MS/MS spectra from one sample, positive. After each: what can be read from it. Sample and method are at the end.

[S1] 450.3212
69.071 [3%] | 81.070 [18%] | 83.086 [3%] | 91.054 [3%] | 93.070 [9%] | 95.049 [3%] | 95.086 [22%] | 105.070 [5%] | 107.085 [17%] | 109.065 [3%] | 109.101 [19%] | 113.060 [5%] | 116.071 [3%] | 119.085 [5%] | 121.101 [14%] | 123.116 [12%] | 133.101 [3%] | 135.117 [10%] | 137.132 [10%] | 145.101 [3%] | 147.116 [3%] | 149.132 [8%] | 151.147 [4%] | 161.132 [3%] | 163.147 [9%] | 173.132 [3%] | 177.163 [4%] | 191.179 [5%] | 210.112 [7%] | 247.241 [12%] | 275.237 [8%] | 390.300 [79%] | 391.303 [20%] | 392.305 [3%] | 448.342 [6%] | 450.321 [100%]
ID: Ion formula C26H44NO5+; adduct and structure open. (p = 0.99). Retention time: 13.3 min.
Annotated peaks: m/z 81.070 C6H9+ | m/z 91.054 C7H7+ | m/z 93.070 C7H9+ | m/z 95.049 C6H7O+ | m/z 95.086 C7H11+ | m/z 105.070 C8H9+ | m/z 107.085 C8H11+ | m/z 109.101 C8H13+ | m/z 113.060 C6H9O2+ | m/z 116.071 C5H10NO2+ | m/z 119.085 C9H11+ | m/z 147.116 C11H15+ | m/z 149.132 C11H17+ | m/z 151.147 C11H19+ | m/z 161.132 C12H17+ | m/z 163.147 C12H19+ | m/z 173.132 C13H17+ | m/z 177.163 C13H21+ | m/z 191.179 C14H23+ | m/z 210.112 C11H16NO3+ | m/z 247.241 C18H31+ | m/z 275.237 C19H31O+ | m/z 390.300 C24H40NO3+ (C2H4O2 lost) | m/z 450.321 precursor

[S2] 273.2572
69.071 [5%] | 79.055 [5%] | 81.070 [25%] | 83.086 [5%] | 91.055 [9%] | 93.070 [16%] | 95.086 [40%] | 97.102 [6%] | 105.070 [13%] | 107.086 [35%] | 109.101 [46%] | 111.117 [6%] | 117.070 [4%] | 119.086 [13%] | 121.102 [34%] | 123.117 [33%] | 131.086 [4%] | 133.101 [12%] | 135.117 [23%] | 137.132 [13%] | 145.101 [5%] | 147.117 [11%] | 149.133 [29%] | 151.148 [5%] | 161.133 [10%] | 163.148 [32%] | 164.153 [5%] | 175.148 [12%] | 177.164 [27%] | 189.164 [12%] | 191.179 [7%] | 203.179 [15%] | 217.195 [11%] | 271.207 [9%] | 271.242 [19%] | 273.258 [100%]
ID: Ion formula C20H33+; adduct and structure open. (p = 1.00). Retention time: 13.4 min.
Annotated peaks: m/z 69.071 C5H9+ | m/z 79.055 C6H7+ | m/z 81.070 C6H9+ | m/z 83.086 C6H11+ | m/z 91.055 C7H7+ | m/z 93.070 C7H9+ | m/z 95.086 C7H11+ | m/z 97.102 C7H13+ | m/z 105.070 C8H9+ | m/z 107.086 C8H11+ | m/z 109.101 C8H13+ | m/z 111.117 C8H15+ | m/z 117.070 C9H9+ | m/z 119.086 C9H11+ | m/z 131.086 C10H11+ | m/z 145.101 C11H13+ | m/z 147.117 C11H15+ | m/z 149.133 C11H17+ | m/z 151.148 C11H19+ | m/z 161.133 C12H17+ | m/z 163.148 C12H19+ | m/z 175.148 C13H19+ (C7H14 lost) | m/z 177.164 C13H21+ (C7H12 lost) | m/z 189.164 C14H21+ (C6H12 lost) | m/z 191.179 C14H23+ (C6H10 lost) | m/z 203.179 C15H23+ (C5H10 lost) | m/z 217.195 C16H25+ (C4H8 lost) | m/z 273.258 precursor

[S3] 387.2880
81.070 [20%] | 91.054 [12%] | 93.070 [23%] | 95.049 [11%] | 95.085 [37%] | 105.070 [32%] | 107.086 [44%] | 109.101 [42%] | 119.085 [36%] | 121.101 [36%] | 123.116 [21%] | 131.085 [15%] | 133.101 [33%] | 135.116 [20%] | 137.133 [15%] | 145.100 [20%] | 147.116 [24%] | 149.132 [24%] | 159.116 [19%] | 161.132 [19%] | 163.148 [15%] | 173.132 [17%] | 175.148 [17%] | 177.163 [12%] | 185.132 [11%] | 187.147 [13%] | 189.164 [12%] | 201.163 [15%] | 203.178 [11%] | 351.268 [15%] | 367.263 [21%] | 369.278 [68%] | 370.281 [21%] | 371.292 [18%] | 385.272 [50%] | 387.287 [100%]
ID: Ion formula C25H39O3+; adduct and structure open. (p = 0.99). Retention time: 13.4 min.
Annotated peaks: m/z 81.070 C6H9+ | m/z 91.054 C7H7+ | m/z 93.070 C7H9+ | m/z 95.049 C6H7O+ | m/z 95.085 C7H11+ | m/z 105.070 C8H9+ | m/z 107.086 C8H11+ | m/z 109.101 C8H13+ | m/z 119.085 C9H11+ | m/z 131.085 C10H11+ | m/z 145.100 C11H13+ | m/z 147.116 C11H15+ | m/z 149.132 C11H17+ | m/z 159.116 C12H15+ | m/z 161.132 C12H17+ | m/z 163.148 C12H19+ | m/z 173.132 C13H17+ | m/z 175.148 C13H19+ | m/z 177.163 C13H21+ | m/z 185.132 C14H17+ | m/z 187.147 C14H19+ | m/z 189.164 C14H21+ | m/z 201.163 C15H21+ | m/z 203.178 C15H23+ | m/z 351.268 C25H35O+ (2 H2O lost) | m/z 369.278 C25H37O2+ (H2O lost) | m/z 387.287 precursor

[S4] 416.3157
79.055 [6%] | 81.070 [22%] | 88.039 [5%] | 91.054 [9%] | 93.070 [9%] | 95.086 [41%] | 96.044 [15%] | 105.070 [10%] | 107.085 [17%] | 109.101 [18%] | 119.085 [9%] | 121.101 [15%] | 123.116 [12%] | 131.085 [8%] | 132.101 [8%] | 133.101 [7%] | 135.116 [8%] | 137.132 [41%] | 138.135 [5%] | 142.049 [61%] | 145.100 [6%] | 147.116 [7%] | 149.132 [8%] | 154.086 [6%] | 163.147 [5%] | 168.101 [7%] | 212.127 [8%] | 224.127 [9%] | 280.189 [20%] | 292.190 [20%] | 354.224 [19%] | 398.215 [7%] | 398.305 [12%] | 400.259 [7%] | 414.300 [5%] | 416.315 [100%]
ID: Ion formula C26H42NO3+; adduct and structure open. (p = 1.00). Retention time: 13.5 min.
Annotated peaks: m/z 79.055 C6H7+ | m/z 81.070 C6H9+ | m/z 88.039 C3H6NO2+ | m/z 91.054 C7H7+ | m/z 93.070 C7H9+ | m/z 95.086 C7H11+ | m/z 96.044 C5H6NO+ | m/z 105.070 C8H9+ | m/z 107.085 C8H11+ | m/z 109.101 C8H13+ | m/z 119.085 C9H11+ | m/z 131.085 C10H11+ | m/z 132.101 C6H14NO2+ | m/z 142.049 C6H8NO3+ | m/z 145.100 C11H13+ | m/z 147.116 C11H15+ | m/z 149.132 C11H17+ | m/z 154.086 C8H12NO2+ | m/z 163.147 C12H19+ | m/z 168.101 C9H14NO2+ | m/z 212.127 C11H18NO3+ | m/z 224.127 C12H18NO3+ | m/z 280.189 C16H26NO3+ | m/z 292.190 C17H26NO3+ | m/z 398.305 C26H40NO2+ (H2O lost) | m/z 416.315 precursor

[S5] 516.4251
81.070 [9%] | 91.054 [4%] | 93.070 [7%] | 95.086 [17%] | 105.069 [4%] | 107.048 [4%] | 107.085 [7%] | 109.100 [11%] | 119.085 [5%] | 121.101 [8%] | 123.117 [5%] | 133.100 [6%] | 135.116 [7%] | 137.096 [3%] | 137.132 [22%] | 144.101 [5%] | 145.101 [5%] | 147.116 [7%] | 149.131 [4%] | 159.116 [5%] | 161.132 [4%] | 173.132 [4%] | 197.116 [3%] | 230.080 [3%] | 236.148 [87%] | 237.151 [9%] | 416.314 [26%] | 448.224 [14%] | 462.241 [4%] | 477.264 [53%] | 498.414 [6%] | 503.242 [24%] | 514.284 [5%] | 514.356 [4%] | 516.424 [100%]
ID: LDGTS 19:0, C29H57NO6, [M+H]+; lyso-DGTS or lyso-DGTA betaine lipid by its class-specific fragments. The spectrum gives chain length, not branching or attachment site. Retention time: 13.5 min.
Annotated peaks: m/z 81.070 C6H9+ | m/z 91.054 C7H7+ | m/z 93.070 C7H9+ | m/z 95.086 C7H11+ | m/z 105.069 C8H9+ | m/z 107.048 C7H7O+ | m/z 107.085 C8H11+ | m/z 109.100 C8H13+ | m/z 119.085 C9H11+ | m/z 144.101 C7H14NO2+ | m/z 145.101 C11H13+ | m/z 147.116 C11H15+ | m/z 149.131 C11H17+ | m/z 159.116 C12H15+ | m/z 161.132 C12H17+ | m/z 173.132 C13H17+ | m/z 236.148 C10H22NO5+ | m/z 498.414 C29H56NO5+ (H2O lost) | m/z 516.424 precursor

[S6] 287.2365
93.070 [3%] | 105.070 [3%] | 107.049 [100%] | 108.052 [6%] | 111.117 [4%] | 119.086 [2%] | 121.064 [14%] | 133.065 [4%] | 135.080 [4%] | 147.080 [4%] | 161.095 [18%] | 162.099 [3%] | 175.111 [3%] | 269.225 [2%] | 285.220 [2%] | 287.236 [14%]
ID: Ion formula C20H31O+; adduct and structure open. (p = 1.00). Retention time: 13.6 min.
Annotated peaks: m/z 107.049 C7H7O+ | m/z 121.064 C8H9O+ | m/z 135.080 C9H11O+ | m/z 147.080 C10H11O+ | m/z 161.095 C11H13O+ | m/z 287.236 precursor
Candidates for C20H30O [M+H]+, with the chance of each: 14-Isopropylpodocarpa-8,11,13-trien-13-ol, CC(C)c1c(O)ccc2c1CCC1C(C)(C)CCCC21C, p=11% | Ferruginol, CC(C)c1cc2c(cc1O)C1(C)CCCC(C)(C)C1CC2, p=5% | none of these, p=84%

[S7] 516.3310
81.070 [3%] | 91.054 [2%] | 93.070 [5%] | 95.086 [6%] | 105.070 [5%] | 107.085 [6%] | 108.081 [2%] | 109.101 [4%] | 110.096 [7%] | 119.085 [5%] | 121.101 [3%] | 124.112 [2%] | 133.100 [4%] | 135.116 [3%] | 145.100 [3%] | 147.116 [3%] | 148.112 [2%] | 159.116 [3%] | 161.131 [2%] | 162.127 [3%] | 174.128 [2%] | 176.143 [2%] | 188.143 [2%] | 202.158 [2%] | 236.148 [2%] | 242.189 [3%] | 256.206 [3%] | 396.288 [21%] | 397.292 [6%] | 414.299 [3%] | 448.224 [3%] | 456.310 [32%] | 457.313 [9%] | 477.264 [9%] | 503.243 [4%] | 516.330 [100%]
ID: C30H46NO6+; most likely C30H45NO6 as [M+H]+. No structure assigned. (p = 0.95). Retention time: 13.7 min.
Annotated peaks: m/z 81.070 C6H9+ | m/z 91.054 C7H7+ | m/z 93.070 C7H9+ | m/z 95.086 C7H11+ | m/z 105.070 C8H9+ | m/z 107.085 C8H11+ | m/z 108.081 C7H10N+ | m/z 109.101 C8H13+ | m/z 110.096 C7H12N+ | m/z 119.085 C9H11+ | m/z 124.112 C8H14N+ | m/z 145.100 C11H13+ | m/z 147.116 C11H15+ | m/z 148.112 C10H14N+ | m/z 159.116 C12H15+ | m/z 162.127 C11H16N+ | m/z 174.128 C12H16N+ | m/z 176.143 C12H18N+ | m/z 188.143 C13H18N+ | m/z 202.158 C14H20N+ | m/z 236.148 C10H22NO5+ | m/z 242.189 C17H24N+ | m/z 256.206 C18H26N+ | m/z 396.288 C26H38NO2+ | m/z 414.299 C26H40NO3+ | m/z 456.310 C28H42NO4+ (C2H4O2 lost) | m/z 516.330 precursor

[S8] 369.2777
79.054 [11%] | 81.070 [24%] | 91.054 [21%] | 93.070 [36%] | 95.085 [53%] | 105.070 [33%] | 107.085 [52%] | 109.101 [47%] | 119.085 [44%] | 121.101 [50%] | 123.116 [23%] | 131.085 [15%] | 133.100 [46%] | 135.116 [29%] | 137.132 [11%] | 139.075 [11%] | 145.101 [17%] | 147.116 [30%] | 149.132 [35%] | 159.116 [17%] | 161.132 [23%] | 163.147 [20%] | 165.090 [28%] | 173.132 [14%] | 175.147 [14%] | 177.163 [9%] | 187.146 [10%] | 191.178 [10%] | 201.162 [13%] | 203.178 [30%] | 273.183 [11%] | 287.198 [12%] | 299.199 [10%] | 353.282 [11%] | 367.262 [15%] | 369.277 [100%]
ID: Ion formula C25H37O2+; adduct and structure open. Class: Prenol lipids. (p = 1.00). Retention time: 13.7 min.
Annotated peaks: m/z 79.054 C6H7+ | m/z 81.070 C6H9+ | m/z 91.054 C7H7+ | m/z 93.070 C7H9+ | m/z 95.085 C7H11+ | m/z 105.070 C8H9+ | m/z 107.085 C8H11+ | m/z 109.101 C8H13+ | m/z 119.085 C9H11+ | m/z 131.085 C10H11+ | m/z 139.075 C8H11O2+ | m/z 145.101 C11H13+ | m/z 147.116 C11H15+ | m/z 149.132 C11H17+ | m/z 159.116 C12H15+ | m/z 161.132 C12H17+ | m/z 163.147 C12H19+ | m/z 165.090 C10H13O2+ | m/z 173.132 C13H17+ | m/z 175.147 C13H19+ | m/z 177.163 C13H21+ | m/z 187.146 C14H19+ | m/z 191.178 C14H23+ | m/z 201.162 C15H21+ | m/z 203.178 C15H23+ | m/z 273.183 C18H25O2+ (C7H12 lost) | m/z 287.198 C19H27O2+ (C6H10 lost) | m/z 299.199 C20H27O2+ (C5H10 lost) | m/z 369.277 precursor

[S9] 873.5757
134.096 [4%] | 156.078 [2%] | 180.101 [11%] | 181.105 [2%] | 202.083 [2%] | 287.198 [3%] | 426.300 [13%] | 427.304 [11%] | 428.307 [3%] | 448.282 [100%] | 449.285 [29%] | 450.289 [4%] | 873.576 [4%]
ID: Ion formula C54H78N2NaO6+; adduct and structure open. (p = 0.94). Retention time: 13.9 min.
Annotated peaks: m/z 180.101 C10H14NO2+ | m/z 873.576 precursor

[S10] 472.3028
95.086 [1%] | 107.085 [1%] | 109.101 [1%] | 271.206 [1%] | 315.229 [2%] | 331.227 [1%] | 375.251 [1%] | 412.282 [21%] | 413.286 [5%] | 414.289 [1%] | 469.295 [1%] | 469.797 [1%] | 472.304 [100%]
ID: C26H43NNaO5+; most likely C26H43NO5 as [M+Na]+. No structure assigned. (p = 0.97). Retention time: 14.1 min.
Annotated peaks: m/z 412.282 C24H39NNaO3+ (C2H4O2 lost) | m/z 472.304 precursor

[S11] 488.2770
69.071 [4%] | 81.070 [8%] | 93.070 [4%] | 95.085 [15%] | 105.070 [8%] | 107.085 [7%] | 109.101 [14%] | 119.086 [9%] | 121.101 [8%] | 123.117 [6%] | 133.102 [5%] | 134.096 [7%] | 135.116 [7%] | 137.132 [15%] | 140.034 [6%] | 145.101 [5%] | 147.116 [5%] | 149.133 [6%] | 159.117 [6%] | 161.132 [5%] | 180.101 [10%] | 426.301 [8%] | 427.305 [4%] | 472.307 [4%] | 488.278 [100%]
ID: Ion formula C26H43KNO5+; adduct and structure open. This ion alone may not settle the call. (p = 0.94). Retention time: 14.1 min.
Annotated peaks: m/z 69.071 C5H9+ | m/z 81.070 C6H9+ | m/z 93.070 C7H9+ | m/z 95.085 C7H11+ | m/z 105.070 C8H9+ | m/z 107.085 C8H11+ | m/z 109.101 C8H13+ | m/z 119.086 C9H11+ | m/z 134.096 C9H12N+ | m/z 140.034 C6H6NO3+ | m/z 145.101 C11H13+ | m/z 147.116 C11H15+ | m/z 149.133 C11H17+ | m/z 159.117 C12H15+ | m/z 161.132 C12H17+ | m/z 180.101 C10H14NO2+ | m/z 488.278 precursor

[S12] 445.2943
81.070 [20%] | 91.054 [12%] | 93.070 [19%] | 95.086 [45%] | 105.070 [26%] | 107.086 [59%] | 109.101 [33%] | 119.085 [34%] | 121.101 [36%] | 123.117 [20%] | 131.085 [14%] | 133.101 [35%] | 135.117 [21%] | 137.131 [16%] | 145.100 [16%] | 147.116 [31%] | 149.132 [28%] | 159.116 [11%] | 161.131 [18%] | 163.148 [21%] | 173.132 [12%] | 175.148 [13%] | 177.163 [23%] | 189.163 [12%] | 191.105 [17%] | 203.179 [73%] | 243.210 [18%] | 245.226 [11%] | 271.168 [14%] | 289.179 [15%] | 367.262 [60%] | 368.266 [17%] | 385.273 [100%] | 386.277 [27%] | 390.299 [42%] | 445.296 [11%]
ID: Ion formula C27H41O5+; adduct and structure open. (p = 0.98). Retention time: 14.2 min.
Annotated peaks: m/z 81.070 C6H9+ | m/z 91.054 C7H7+ | m/z 93.070 C7H9+ | m/z 95.086 C7H11+ | m/z 105.070 C8H9+ | m/z 107.086 C8H11+ | m/z 109.101 C8H13+ | m/z 119.085 C9H11+ | m/z 131.085 C10H11+ | m/z 145.100 C11H13+ | m/z 147.116 C11H15+ | m/z 149.132 C11H17+ | m/z 159.116 C12H15+ | m/z 161.131 C12H17+ | m/z 163.148 C12H19+ | m/z 173.132 C13H17+ | m/z 175.148 C13H19+ | m/z 177.163 C13H21+ | m/z 189.163 C14H21+ | m/z 191.105 C12H15O2+ | m/z 203.179 C15H23+ | m/z 243.210 C18H27+ | m/z 245.226 C18H29+ | m/z 271.168 C18H23O2+ | m/z 289.179 C18H25O3+ | m/z 367.262 C25H35O2+ (C2H6O3 lost) | m/z 385.273 C25H37O3+ (C2H4O2 lost) | m/z 445.296 precursor

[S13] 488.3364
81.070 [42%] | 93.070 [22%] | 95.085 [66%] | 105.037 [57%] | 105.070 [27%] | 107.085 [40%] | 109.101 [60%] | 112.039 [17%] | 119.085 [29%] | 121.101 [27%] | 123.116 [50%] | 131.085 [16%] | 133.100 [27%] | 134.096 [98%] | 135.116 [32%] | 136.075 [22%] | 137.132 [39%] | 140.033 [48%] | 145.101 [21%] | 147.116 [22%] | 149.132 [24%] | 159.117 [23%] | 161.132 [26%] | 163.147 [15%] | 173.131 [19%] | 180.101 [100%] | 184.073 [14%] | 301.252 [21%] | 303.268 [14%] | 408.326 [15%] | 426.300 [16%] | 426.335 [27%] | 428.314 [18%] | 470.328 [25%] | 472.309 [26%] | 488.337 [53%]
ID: Ion formula C29H46NO5+; adduct and structure open. (p = 0.96). Retention time: 14.3 min.
Annotated peaks: m/z 81.070 C6H9+ | m/z 93.070 C7H9+ | m/z 95.085 C7H11+ | m/z 105.070 C8H9+ | m/z 107.085 C8H11+ | m/z 109.101 C8H13+ | m/z 112.039 C5H6NO2+ | m/z 119.085 C9H11+ | m/z 131.085 C10H11+ | m/z 134.096 C9H12N+ | m/z 136.075 C8H10NO+ | m/z 140.033 C6H6NO3+ | m/z 145.101 C11H13+ | m/z 147.116 C11H15+ | m/z 149.132 C11H17+ | m/z 159.117 C12H15+ | m/z 161.132 C12H17+ | m/z 163.147 C12H19+ | m/z 180.101 C10H14NO2+ | m/z 301.252 C21H33O+ | m/z 303.268 C21H35O+ | m/z 408.326 C28H42NO+ (CH4O4 lost) | m/z 426.300 C27H40NO3+ (C2H6O2 lost) | m/z 426.335 C28H44NO2+ (CH2O3 lost) | m/z 428.314 C27H42NO3+ (C2H4O2 lost) | m/z 470.328 C29H44NO4+ (H2O lost) | m/z 472.309 C28H42NO5+ (CH4 lost) | m/z 488.337 precursor

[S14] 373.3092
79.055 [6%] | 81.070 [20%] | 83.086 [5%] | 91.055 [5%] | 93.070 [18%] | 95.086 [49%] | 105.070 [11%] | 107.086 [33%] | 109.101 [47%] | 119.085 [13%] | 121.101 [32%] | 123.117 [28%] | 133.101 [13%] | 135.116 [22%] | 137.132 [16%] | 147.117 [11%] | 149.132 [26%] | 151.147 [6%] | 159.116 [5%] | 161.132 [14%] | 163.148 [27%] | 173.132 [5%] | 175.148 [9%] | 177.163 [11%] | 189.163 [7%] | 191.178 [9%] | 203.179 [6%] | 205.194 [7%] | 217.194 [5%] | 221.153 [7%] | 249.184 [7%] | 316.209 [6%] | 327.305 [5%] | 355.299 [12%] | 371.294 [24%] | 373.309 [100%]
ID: Ion formula C25H41O2+; adduct and structure open. Class: Prenol lipids. (p = 1.00). Retention time: 14.3 min.
Annotated peaks: m/z 79.055 C6H7+ | m/z 81.070 C6H9+ | m/z 83.086 C6H11+ | m/z 91.055 C7H7+ | m/z 93.070 C7H9+ | m/z 95.086 C7H11+ | m/z 105.070 C8H9+ | m/z 107.086 C8H11+ | m/z 109.101 C8H13+ | m/z 119.085 C9H11+ | m/z 147.117 C11H15+ | m/z 149.132 C11H17+ | m/z 151.147 C11H19+ | m/z 159.116 C12H15+ | m/z 161.132 C12H17+ | m/z 163.148 C12H19+ | m/z 173.132 C13H17+ | m/z 175.148 C13H19+ | m/z 177.163 C13H21+ | m/z 189.163 C14H21+ | m/z 191.178 C14H23+ | m/z 203.179 C15H23+ | m/z 205.194 C15H25+ | m/z 217.194 C16H25+ | m/z 221.153 C14H21O2+ | m/z 249.184 C16H25O2+ | m/z 327.305 C24H39+ (CH2O2 lost) | m/z 355.299 C25H39O+ (H2O lost) | m/z 373.309 precursor

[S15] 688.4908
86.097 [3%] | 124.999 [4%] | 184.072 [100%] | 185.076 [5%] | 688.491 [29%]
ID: Ion formula C37H71NO8P+; adduct and structure open. Class: Glycerophospholipids. (p = 1.00). Retention time: 14.3 min.
Annotated peaks: m/z 184.072 C5H15NO4P+ | m/z 688.491 precursor

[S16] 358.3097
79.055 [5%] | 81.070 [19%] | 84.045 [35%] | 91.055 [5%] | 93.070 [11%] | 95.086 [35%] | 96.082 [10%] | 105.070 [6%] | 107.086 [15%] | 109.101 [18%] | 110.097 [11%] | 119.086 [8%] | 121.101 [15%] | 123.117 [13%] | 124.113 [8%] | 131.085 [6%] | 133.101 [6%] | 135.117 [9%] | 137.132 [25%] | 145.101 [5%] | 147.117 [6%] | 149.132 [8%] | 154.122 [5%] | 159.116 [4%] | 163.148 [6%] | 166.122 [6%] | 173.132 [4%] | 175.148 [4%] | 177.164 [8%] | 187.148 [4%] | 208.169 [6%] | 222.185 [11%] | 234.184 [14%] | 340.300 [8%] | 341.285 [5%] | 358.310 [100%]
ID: Ion formula C24H40NO+; adduct and structure open. Class: Prenol lipids. (p = 1.00). Retention time: 14.4 min.
Annotated peaks: m/z 79.055 C6H7+ | m/z 81.070 C6H9+ | m/z 84.045 C4H6NO+ | m/z 91.055 C7H7+ | m/z 93.070 C7H9+ | m/z 95.086 C7H11+ | m/z 105.070 C8H9+ | m/z 107.086 C8H11+ | m/z 109.101 C8H13+ | m/z 110.097 C7H12N+ | m/z 119.086 C9H11+ | m/z 124.113 C8H14N+ | m/z 131.085 C10H11+ | m/z 145.101 C11H13+ | m/z 147.117 C11H15+ | m/z 149.132 C11H17+ | m/z 154.122 C9H16NO+ | m/z 159.116 C12H15+ | m/z 163.148 C12H19+ | m/z 166.122 C10H16NO+ | m/z 173.132 C13H17+ | m/z 175.148 C13H19+ | m/z 177.164 C13H21+ | m/z 187.148 C14H19+ | m/z 208.169 C13H22NO+ | m/z 222.185 C14H24NO+ | m/z 234.184 C15H24NO+ | m/z 340.300 C24H38N+ (H2O lost) | m/z 341.285 C24H37O+ (NH3 lost) | m/z 358.310 precursor

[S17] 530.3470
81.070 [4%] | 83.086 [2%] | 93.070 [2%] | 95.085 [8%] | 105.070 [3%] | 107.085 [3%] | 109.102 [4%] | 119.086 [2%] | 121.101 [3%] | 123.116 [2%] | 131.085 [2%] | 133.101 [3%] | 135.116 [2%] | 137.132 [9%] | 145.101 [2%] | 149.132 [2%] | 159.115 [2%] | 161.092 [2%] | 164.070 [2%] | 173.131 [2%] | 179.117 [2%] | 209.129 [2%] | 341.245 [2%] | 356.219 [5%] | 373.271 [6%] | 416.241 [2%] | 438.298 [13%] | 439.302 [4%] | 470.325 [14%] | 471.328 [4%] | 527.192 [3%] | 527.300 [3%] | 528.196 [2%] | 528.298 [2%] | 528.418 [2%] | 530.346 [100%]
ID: C29H49NNaO6+; most likely C29H49NO6 as [M+Na]+. No structure assigned. (p = 0.94). Retention time: 14.4 min.
Annotated peaks: m/z 81.070 C6H9+ | m/z 83.086 C6H11+ | m/z 93.070 C7H9+ | m/z 95.085 C7H11+ | m/z 105.070 C8H9+ | m/z 107.085 C8H11+ | m/z 109.102 C8H13+ | m/z 119.086 C9H11+ | m/z 131.085 C10H11+ | m/z 145.101 C11H13+ | m/z 149.132 C11H17+ | m/z 164.070 C9H10NO2+ | m/z 356.219 C20H31NNaO3+ | m/z 416.241 C22H35NNaO5+ | m/z 530.346 precursor

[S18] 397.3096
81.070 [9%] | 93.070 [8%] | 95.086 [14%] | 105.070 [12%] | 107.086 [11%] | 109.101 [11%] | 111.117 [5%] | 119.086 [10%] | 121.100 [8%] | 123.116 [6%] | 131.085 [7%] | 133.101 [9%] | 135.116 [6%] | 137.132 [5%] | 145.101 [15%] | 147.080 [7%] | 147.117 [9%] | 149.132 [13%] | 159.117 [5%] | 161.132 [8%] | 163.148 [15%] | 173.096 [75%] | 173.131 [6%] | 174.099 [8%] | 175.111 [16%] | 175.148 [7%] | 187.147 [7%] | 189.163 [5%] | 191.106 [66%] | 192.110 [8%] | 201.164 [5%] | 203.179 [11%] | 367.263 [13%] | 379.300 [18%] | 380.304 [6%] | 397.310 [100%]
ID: Ion formula C27H41O2+; adduct and structure open. (p = 1.00). Retention time: 14.4 min.
Annotated peaks: m/z 81.070 C6H9+ | m/z 93.070 C7H9+ | m/z 95.086 C7H11+ | m/z 105.070 C8H9+ | m/z 107.086 C8H11+ | m/z 109.101 C8H13+ | m/z 111.117 C8H15+ | m/z 119.086 C9H11+ | m/z 131.085 C10H11+ | m/z 145.101 C11H13+ | m/z 147.080 C10H11O+ | m/z 147.117 C11H15+ | m/z 149.132 C11H17+ | m/z 159.117 C12H15+ | m/z 161.132 C12H17+ | m/z 163.148 C12H19+ | m/z 173.096 C12H13O+ | m/z 173.131 C13H17+ | m/z 175.111 C12H15O+ | m/z 175.148 C13H19+ | m/z 187.147 C14H19+ | m/z 189.163 C14H21+ | m/z 191.106 C12H15O2+ | m/z 201.164 C15H21+ | m/z 203.179 C15H23+ | m/z 367.263 C25H35O2+ (C2H6 lost) | m/z 379.300 C27H39O+ (H2O lost) | m/z 397.310 precursor

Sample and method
Species: Tethya (sponge)
Preparation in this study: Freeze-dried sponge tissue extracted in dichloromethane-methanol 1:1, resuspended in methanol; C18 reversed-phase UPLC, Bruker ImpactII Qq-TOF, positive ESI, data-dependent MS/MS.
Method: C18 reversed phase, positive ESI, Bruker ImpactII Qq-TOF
Extract: dichloromethane-methanol (1:1)
Material: frozen sponge tissue
Setting: Solomon Islands
Dataset: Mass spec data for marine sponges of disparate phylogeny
